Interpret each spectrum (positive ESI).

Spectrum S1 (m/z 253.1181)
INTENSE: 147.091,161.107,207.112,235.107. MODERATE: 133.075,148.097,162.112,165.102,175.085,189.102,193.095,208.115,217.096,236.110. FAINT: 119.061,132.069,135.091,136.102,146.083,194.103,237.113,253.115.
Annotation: Likely formula C12H16N2O4 ([M+H]+, ion C12H17N2O4+). Class: Diazines. It comes off at 3.7 min.
Annotated peaks: 133.075: C8H9N2+; 147.091: C9H11N2+; 161.107: C10H13N2+ (C2H4O4 lost); 165.102: C9H13N2O+ (C3H4O3 lost); 175.085: C10H11N2O+ (C2H6O3 lost); 189.102: C11H13N2O+ (CH2O2 + H2O lost); 193.095: C10H13N2O2+ (C2H4O2 lost); 207.112: C11H15N2O2+ (CH2O2 lost); 217.096: C12H13N2O2+ (2 H2O lost); 235.107: C12H15N2O3+ (H2O lost)
Structure candidates for C12H16N2O4 [M+H]+, most likely first: 43% 3-ethyl-2,5-pyrazinedipropanoic acid, CCc1nc(CCC(=O)O)cnc1CCC(=O)O; 11% Cc1nc(CCC(=O)O)c(C)nc1CCC(=O)O; 3% O=C(O)CCCc1cnc(CCCC(=O)O)cn1 (in silico); 43% not listed

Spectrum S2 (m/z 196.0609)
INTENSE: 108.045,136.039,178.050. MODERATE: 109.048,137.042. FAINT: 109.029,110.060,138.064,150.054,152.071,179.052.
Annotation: [M+H]+ of C9H9NO4: N-Acetyl Mesalazine, CC(=O)Nc1ccc(O)c(C(=O)O)c1, or an isomer much like it. It comes off at 2.5 min.
Annotated peaks: 108.045: C6H6NO+ (C3H4O3 lost); 110.060: C6H8NO+ (C3H2O3 lost); 136.039: C7H6NO2+ (C2H4O2 lost); 150.054: C8H8NO2+ (CH2O2 lost); 178.050: C9H8NO3+ (H2O lost)
Structure candidates for C9H9NO4 [M+H]+, most likely first: 49% N-Acetyl Mesalazine, CC(=O)Nc1ccc(O)c(C(=O)O)c1; 51% not listed

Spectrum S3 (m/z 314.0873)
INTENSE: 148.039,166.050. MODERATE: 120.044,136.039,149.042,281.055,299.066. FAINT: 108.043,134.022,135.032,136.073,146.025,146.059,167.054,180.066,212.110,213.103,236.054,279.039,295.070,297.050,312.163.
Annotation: Likely formula C13H15NO8 ([M+H]+, ion C13H16NO8+). It comes off at 2.9 min.
Annotated peaks: 108.043: C6H6NO+; 120.044: C7H6NO+; 136.039: C7H6NO2+; 148.039: C8H6NO2+; 166.050: C8H8NO3+; 180.066: C9H10NO3+
Structure candidates for C13H15NO8 [M+H]+, most likely first: 17% CC(O)(CC(Nc1cc(C(=O)O)ccc1O)C(=O)O)C(=O)O; 3% O=CC(O)C(O)C(O)C(=O)CNc1c(O)cccc1C(=O)O (in silico); 80% not listed

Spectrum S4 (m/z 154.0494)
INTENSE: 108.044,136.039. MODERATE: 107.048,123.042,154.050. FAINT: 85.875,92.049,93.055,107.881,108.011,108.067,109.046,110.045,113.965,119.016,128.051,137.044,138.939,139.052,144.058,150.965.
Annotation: Likely formula C7H7NO3 ([M+H]+, ion C7H8NO3+). It comes off at 2.4 min.
Annotated peaks: 92.049: C6H6N+ (CH2O3 lost); 108.044: C6H6NO+ (CH2O2 lost); 136.039: C7H6NO2+ (H2O lost); 154.050: precursor
Structure candidates for C7H7NO3 [M+H]+, most likely first: 17% 5-Aminosalicylic acid, Nc1ccc(O)c(C(=O)O)c1; 9% O=C1C=CC(CO)=CC1=NO; 9% 2-Amino-5-hydroxybenzoic acid, Nc1ccc(O)cc1C(=O)O; 7% 3-Hydroxyanthranilic acid, Nc1c(O)cccc1C(=O)O; 6% 4-methyl-2-nitrophenol, Cc1ccc(O)c([N+](=O)[O-])c1; 52% not listed

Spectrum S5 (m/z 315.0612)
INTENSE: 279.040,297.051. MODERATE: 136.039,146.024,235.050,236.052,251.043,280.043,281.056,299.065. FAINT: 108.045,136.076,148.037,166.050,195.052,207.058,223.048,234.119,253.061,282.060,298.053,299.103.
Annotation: Likely formula C15H10N2O6 ([M+H]+, ion C15H11N2O6+). It comes off at 2.6 min.
Annotated peaks: 108.045: C6H6NO+; 136.039: C7H6NO2+; 148.037: C8H6NO2+; 223.048: C13H7N2O2+ (C2H4O4 lost); 253.061: C14H9N2O3+ (CH2O3 lost); 297.051: C15H9N2O5+ (H2O lost)

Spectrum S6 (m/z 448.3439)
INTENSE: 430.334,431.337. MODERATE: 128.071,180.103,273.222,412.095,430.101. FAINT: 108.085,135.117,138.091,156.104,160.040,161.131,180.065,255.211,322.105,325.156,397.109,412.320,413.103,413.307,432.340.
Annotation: Composition C27H46NO4+; not identified further. It comes off at 5.4 min.
Annotated peaks: 128.071: C6H10NO2+; 160.040: C9H6NO2+; 161.131: C12H17+; 180.065: C9H10NO3+; 180.103: C10H14NO2+; 255.211: C19H27+; 273.222: C19H29O+; 413.307: C27H41O3+ (H2O + NH3 lost); 430.334: C27H44NO3+ (H2O lost)

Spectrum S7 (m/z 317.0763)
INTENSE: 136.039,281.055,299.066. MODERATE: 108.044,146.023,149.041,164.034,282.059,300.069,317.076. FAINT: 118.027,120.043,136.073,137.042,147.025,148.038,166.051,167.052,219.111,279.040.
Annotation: Likely formula C15H12N2O6 ([M+H]+, ion C15H13N2O6+). It comes off at 3.0 min.
Annotated peaks: 108.044: C6H6NO+; 136.039: C7H6NO2+; 148.038: C8H6NO2+; 164.034: C8H6NO3+; 281.055: C15H9N2O4+ (2 H2O lost); 299.066: C15H11N2O5+ (H2O lost); 317.076: precursor

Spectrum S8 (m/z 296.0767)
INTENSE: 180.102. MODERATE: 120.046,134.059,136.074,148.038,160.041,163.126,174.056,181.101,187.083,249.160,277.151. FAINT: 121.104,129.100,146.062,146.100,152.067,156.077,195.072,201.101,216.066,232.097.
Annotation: Composition C13H14NO7+; not identified further. Another ion of the same compound would help confirm this. It comes off at 2.9 min.
Annotated peaks: 120.046: C7H6NO+; 134.059: C8H8NO+; 136.074: C8H10NO+; 146.062: C9H8NO+; 148.038: C8H6NO2+; 160.041: C9H6NO2+; 174.056: C10H8NO2+; 180.102: C10H14NO2+; 216.066: C12H10NO3+ (CH4O4 lost)

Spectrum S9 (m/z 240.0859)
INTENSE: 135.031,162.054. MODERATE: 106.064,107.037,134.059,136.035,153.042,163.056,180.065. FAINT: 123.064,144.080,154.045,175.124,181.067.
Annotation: Likely formula C11H13NO5 ([M+H]+, ion C11H14NO5+). It comes off at 3.3 min.
Annotated peaks: 106.064: C7H8N+; 134.059: C8H8NO+; 162.054: C9H8NO2+ (C2H6O3 lost); 180.065: C9H10NO3+ (C2H4O2 lost)

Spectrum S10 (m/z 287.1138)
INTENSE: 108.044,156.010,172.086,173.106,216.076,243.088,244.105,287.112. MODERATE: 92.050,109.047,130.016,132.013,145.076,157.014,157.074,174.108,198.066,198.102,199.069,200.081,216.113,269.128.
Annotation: Composition C14H15N4O3+; not identified further. It comes off at 3.6 min.
Annotated peaks: 92.050: C6H6N+; 108.044: C6H6NO+; 145.076: C9H9N2+; 157.074: C10H9N2+; 172.086: C10H10N3+; 173.106: C11H13N2+; 198.066: C11H8N3O+ (C3H7NO2 lost); 198.102: C12H12N3+ (C2H3NO3 lost); 200.081: C11H10N3O+ (C3H5NO2 lost); 216.076: C11H10N3O2+ (C3H5NO lost); 216.113: C12H14N3O+ (C2HNO2 lost); 243.088: C12H11N4O2+ (C2H4O lost); 244.105: C13H14N3O2+ (HNCO lost); 287.112: precursor

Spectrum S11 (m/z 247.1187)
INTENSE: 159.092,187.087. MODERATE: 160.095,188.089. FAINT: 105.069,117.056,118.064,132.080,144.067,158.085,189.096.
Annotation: Likely formula C12H14N4O2 ([M+H]+, ion C12H15N4O2+). It comes off at 3.9 min.
Annotated peaks: 132.080: C9H10N+; 159.092: C10H11N2+ (C2H4N2O2 lost); 187.087: C11H11N2O+ (CH4N2O lost)

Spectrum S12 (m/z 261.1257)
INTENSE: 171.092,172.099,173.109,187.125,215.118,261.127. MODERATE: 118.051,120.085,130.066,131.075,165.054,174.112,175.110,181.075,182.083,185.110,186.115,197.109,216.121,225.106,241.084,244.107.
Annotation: Likely formula C14H16N2O3 ([M+H]+, ion C14H17N2O3+). It comes off at 4.8 min.
Annotated peaks: 118.051: C4H8NO3+; 130.066: C9H8N+; 165.054: C9H9O3+ (C5H8N2 lost); 171.092: C11H11N2+ (C3H6O3 lost); 173.109: C11H13N2+ (C3H4O3 lost); 181.075: C12H9N2+ (C2H8O3 lost); 182.083: C9H12NO3+ (C5H5N lost); 187.125: C12H15N2+ (C2H2O3 lost); 197.109: C13H13N2+ (CH2O2 + H2O lost); 215.118: C13H15N2O+ (CH2O2 lost)
Structure candidates for C14H16N2O3 [M+H]+, most likely first: 12% Cc1cc2nc(C3CCC(C(=O)O)O3)[nH]c2cc1C; 4% Cc1cc(C)c2nc(C3CCC(C(=O)O)O3)[nH]c2c1; 84% not listed

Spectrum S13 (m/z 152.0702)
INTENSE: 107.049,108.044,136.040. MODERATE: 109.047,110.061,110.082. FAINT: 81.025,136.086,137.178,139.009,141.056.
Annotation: Composition C8H10NO2+; not identified further. It comes off at 1.9 min.
Annotated peaks: 107.049: C7H7O+ (CH3NO lost); 108.044: C6H6NO+ (C2H4O lost); 110.061: C6H8NO+ (C2H2O lost); 136.040: C7H6NO2+ (CH4 lost)

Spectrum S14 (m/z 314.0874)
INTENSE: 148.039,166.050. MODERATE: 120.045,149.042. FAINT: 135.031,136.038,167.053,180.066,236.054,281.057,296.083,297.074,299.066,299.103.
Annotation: Likely formula C13H15NO8 ([M+H]+, ion C13H16NO8+). It comes off at 3.1 min.
Annotated peaks: 120.045: C7H6NO+; 148.039: C8H6NO2+; 166.050: C8H8NO3+

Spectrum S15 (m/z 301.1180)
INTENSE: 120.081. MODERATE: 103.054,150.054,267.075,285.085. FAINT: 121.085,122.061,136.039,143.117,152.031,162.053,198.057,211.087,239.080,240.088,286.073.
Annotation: Likely formula C16H16N2O4 ([M+H]+, ion C16H17N2O4+). It comes off at 3.6 min.
Annotated peaks: 103.054: C8H7+; 120.081: C8H10N+; 136.039: C7H6NO2+; 150.054: C8H8NO2+; 267.075: C15H11N2O3+ (CH6O lost); 285.085: C15H13N2O4+ (CH4 lost)
Structure candidates for C16H16N2O4 [M+H]+, most likely first: 11% NC(Cc1ccccc1)C(=O)Nc1ccc(O)c(C(=O)O)c1 (in silico); 89% not listed

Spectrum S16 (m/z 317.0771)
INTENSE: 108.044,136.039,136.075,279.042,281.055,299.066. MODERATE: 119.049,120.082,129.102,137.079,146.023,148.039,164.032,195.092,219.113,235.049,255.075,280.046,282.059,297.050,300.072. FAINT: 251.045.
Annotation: Likely formula C15H12N2O6 ([M+H]+, ion C15H13N2O6+). It comes off at 2.8 min.
Annotated peaks: 108.044: C6H6NO+; 119.049: C8H7O+; 136.039: C7H6NO2+; 148.039: C8H6NO2+; 195.092: C13H11N2+; 255.075: C14H11N2O3+ (CH2O3 lost); 281.055: C15H9N2O4+ (2 H2O lost); 299.066: C15H11N2O5+ (H2O lost)

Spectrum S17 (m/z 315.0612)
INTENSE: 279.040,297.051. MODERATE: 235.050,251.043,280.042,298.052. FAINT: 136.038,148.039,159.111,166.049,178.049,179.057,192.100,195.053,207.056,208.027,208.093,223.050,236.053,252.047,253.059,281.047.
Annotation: Likely formula C15H10N2O6 ([M+H]+, ion C15H11N2O6+). It comes off at 2.4 min.
Annotated peaks: 136.038: C7H6NO2+; 178.049: C9H8NO3+; 207.056: C13H7N2O+; 223.050: C13H7N2O2+ (C2H4O4 lost); 297.051: C15H9N2O5+ (H2O lost)

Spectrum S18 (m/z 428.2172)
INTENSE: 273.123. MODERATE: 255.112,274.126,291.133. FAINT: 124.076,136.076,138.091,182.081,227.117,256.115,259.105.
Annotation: Composition C23H30N3O5+; not identified further. It comes off at 3.6 min.
Annotated peaks: 138.091: C8H12NO+; 182.081: C9H12NO3+; 255.112: C15H15N2O2+; 273.123: C15H17N2O3+; 291.133: C15H19N2O4+

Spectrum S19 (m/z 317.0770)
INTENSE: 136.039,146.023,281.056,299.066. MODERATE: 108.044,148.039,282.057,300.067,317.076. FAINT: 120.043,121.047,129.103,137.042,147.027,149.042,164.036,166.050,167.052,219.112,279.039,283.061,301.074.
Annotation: Likely formula C15H12N2O6 ([M+H]+, ion C15H13N2O6+). It comes off at 3.0 min.
Annotated peaks: 108.044: C6H6NO+; 136.039: C7H6NO2+; 148.039: C8H6NO2+; 164.036: C8H6NO3+; 166.050: C8H8NO3+; 281.056: C15H9N2O4+ (2 H2O lost); 299.066: C15H11N2O5+ (H2O lost); 317.076: precursor

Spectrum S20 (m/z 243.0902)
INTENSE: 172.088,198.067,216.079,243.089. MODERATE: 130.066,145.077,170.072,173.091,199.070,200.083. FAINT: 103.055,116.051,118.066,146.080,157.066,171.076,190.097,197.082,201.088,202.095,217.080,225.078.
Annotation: C12H10N4O2, seen as [M+H]+; assigned to lumichrome, Cc1cc2nc3[nH]c(=O)[nH]c(=O)c3nc2cc1C. It comes off at 4.3 min.
Annotated peaks: 103.055: C8H7+; 118.066: C8H8N+; 130.066: C9H8N+; 145.077: C9H9N2+ (C3H2N2O2 lost); 170.072: C10H8N3+ (C2H3NO2 lost); 172.088: C10H10N3+ (C2HNO2 lost); 197.082: C11H9N4+ (CH2O2 lost); 198.067: C11H8N3O+ (CH3NO lost); 200.083: C11H10N3O+ (HNCO lost); 216.079: C11H10N3O2+ (HCN lost); 243.089: precursor
Structure candidates for C12H10N4O2 [M+H]+, most likely first: 93% lumichrome, Cc1cc2nc3[nH]c(=O)[nH]c(=O)c3nc2cc1C; 7% not listed

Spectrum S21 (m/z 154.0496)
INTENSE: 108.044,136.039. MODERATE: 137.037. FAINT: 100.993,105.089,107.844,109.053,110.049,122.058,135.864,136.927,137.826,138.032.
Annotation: Likely formula C7H7NO3 ([M+H]+, ion C7H8NO3+). It comes off at 3.9 min.
Annotated peaks: 108.044: C6H6NO+ (CH2O2 lost); 136.039: C7H6NO2+ (H2O lost)
Structure candidates for C7H7NO3 [M+H]+, most likely first: 28% 5-Aminosalicylic acid, Nc1ccc(O)c(C(=O)O)c1; 10% O=C1C=CC(CO)=CC1=NO; 9% 2-Amino-5-hydroxybenzoic acid, Nc1ccc(O)cc1C(=O)O; 4% 3-Hydroxyanthranilic acid, Nc1c(O)cccc1C(=O)O; 4% 3-aminosalicylic acid, Nc1cccc(C(=O)O)c1O; 45% not listed

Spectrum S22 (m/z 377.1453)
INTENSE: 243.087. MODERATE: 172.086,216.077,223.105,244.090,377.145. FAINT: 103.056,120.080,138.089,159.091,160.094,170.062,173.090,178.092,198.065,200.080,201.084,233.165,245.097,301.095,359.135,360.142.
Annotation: C17H20N4O6, seen as [M+H]+; assigned to Riboflavin, Cc1cc2nc3c(=O)[nH]c(=O)nc-3n(CC(O)C(O)C(O)CO)c2cc1C. It comes off at 3.2 min.
Annotated peaks: 159.091: C10H11N2+; 172.086: C10H10N3+; 198.065: C11H8N3O+; 200.080: C11H10N3O+; 216.077: C11H10N3O2+; 359.135: C17H19N4O5+ (H2O lost); 377.145: precursor
Structure candidates for C17H20N4O6 [M+H]+, most likely first: 91% Riboflavin, Cc1cc2nc3c(=O)[nH]c(=O)nc-3n(CC(O)C(O)C(O)CO)c2cc1C; 9% not listed

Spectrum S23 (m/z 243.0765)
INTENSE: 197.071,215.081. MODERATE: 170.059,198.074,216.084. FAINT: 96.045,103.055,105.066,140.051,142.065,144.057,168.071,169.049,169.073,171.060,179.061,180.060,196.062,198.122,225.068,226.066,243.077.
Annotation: Likely formula C13H10N2O3 ([M+H]+, ion C13H11N2O3+). It comes off at 2.6 min.
Annotated peaks: 142.065: C10H8N+; 170.059: C11H8NO+ (C2H3NO2 lost); 179.061: C12H7N2+ (CH2O2 + H2O lost); 197.071: C12H9N2O+ (CH2O2 lost); 215.081: C12H11N2O2+ (CO lost); 243.077: precursor
Structure candidates for C13H10N2O3 [M+H]+, most likely first: 8% Cc1nc(C(=O)O)cc2c1[nH]c1ccc(O)cc12 (in silico); 4% 5-(6-hydroxy-1H-indol-3-yl)-1H-pyrrole-2-carboxylic acid, O=C(O)c1ccc(-c2c[nH]c3cc(O)ccc23)[nH]1; 3% Cc1nc(C(=O)O)cc2c1[nH]c1cc(O)ccc12 (in silico); 3% 5-(4-hydroxy-1H-indol-3-yl)-1H-pyrrole-2-carboxylic acid, O=C(O)c1ccc(-c2c[nH]c3cccc(O)c23)[nH]1; 82% not listed

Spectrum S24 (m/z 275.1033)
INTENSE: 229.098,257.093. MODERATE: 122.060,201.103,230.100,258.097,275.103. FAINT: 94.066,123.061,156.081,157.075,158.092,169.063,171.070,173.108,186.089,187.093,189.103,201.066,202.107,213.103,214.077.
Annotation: Likely formula C14H14N2O4 ([M+H]+, ion C14H15N2O4+). It comes off at 5.4 min.
Annotated peaks: 122.060: C7H8NO+; 173.108: C11H13N2+; 189.103: C11H13N2O+ (C3H2O3 lost); 201.066: C11H9N2O2+ (C3H6O2 lost); 201.103: C12H13N2O+ (C2H2O3 lost); 213.103: C13H13N2O+ (CH2O3 lost); 229.098: C13H13N2O2+ (CH2O2 lost); 257.093: C14H13N2O3+ (H2O lost); 275.103: precursor

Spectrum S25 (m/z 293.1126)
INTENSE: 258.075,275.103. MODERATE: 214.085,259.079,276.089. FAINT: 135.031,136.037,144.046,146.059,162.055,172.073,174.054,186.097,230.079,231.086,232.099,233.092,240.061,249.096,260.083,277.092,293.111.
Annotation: Composition C14H17N2O5+; not identified further. It comes off at 3.2 min.
Annotated peaks: 174.054: C10H8NO2+; 214.085: C13H12NO2+ (CH5NO3 lost); 230.079: C13H12NO3+ (CH5NO2 lost); 232.099: C13H14NO3+ (CH3NO2 lost); 258.075: C14H12NO4+ (H2O + NH3 lost); 275.103: C14H15N2O4+ (H2O lost); 276.089: C14H14NO5+ (NH3 lost); 293.111: precursor

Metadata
Source: Homo sapiens
Mass spectrometer: maXis
Study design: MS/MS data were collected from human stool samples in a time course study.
Method: maXis instrument, MS/MS
Material: stool
Study: Human Stool Study from Human Stool
Tags: Human, Time Course, Stool
